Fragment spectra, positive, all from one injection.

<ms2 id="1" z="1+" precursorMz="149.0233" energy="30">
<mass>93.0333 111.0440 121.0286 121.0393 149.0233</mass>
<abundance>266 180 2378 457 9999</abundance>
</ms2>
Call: The ion is C8H5O3+. tR 12.6 min.
Annotated peaks: 93.0333 C6H5O+ loss of C2O2; 121.0286 C7H5O2+ loss of CO; 149.0233 C8H5O3+ precursor

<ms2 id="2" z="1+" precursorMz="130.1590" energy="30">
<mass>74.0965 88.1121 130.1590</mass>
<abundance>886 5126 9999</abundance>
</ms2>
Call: The ion is C8H20N+. tR 12.6 min.
Annotated peaks: 74.0965 C4H12N+ loss of C4H8; 88.1121 C5H14N+ loss of C3H6; 130.1590 C8H20N+ precursor

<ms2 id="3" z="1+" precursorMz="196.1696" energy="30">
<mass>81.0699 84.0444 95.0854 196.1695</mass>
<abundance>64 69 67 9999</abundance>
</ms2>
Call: The ion is C12H22NO+. tR 12.6 min.
Annotated peaks: 81.0699 C6H9+ loss of C6H13NO; 84.0444 C4H6NO+ loss of C8H16; 95.0854 C7H11+ loss of C5H11NO; 196.1695 C12H22NO+ precursor

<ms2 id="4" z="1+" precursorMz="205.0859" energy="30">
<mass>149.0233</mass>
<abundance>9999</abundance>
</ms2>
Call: The ion is C12H13O3+. tR 12.6 min.
Annotated peaks: 149.0233 C8H5O3+ loss of C4H8

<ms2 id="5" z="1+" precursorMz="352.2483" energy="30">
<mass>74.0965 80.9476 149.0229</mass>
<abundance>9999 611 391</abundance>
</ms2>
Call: Ion formula probably C20H34NO4+. tR 12.6 min.
Annotated peaks: 74.0965 C4H12N+

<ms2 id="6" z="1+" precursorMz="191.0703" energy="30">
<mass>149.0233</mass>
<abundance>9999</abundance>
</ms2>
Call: The ion is C11H11O3+. tR 12.6 min.
Annotated peaks: 149.0233 C8H5O3+ loss of C3H6
Ranked candidates for C11H12O4 [M+H-H2O]+: 2-propoxycarbonylbenzoic acid, CCCOC(=O)c1ccccc1C(=O)O, p=0.40; none of these, p=0.60

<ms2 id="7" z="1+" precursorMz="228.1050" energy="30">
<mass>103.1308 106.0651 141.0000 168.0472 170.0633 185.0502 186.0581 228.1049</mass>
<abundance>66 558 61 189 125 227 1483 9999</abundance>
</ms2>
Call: C11H18NO2S+ fits the precursor and fragments; [M+H]+ of C11H17NO2S. Structure not assigned. tR 12.6 min.
Annotated peaks: 106.0651 C7H8N+ loss of C4H10O2S; 141.0000 C6H5O2S+ loss of C5H13N; 168.0472 C8H10NOS+ loss of C3H8O; 170.0633 C8H12NOS+ loss of C3H6O; 185.0502 C8H11NO2S+•; 186.0581 C8H12NO2S+ loss of C3H6; 228.1049 C11H18NO2S+ precursor

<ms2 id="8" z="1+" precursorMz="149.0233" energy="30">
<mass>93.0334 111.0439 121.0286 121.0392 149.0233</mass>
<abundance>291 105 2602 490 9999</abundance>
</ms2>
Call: The ion is C8H5O3+. tR 12.6 min.
Annotated peaks: 93.0334 C6H5O+ loss of C2O2; 121.0286 C7H5O2+ loss of CO; 149.0233 C8H5O3+ precursor

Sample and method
Organism: Homo sapiens
Mass spectrometer: Thermo Q Exactive HF hybrid Orbitrap
Time: 6 days
Mass range: lowmz
Material: iPSC-derived cardiomyocytes
Treatment: fatty acid supplementation
Genotype: HADHA mutant
Method: reversed phase C18, positive mode
Dataset: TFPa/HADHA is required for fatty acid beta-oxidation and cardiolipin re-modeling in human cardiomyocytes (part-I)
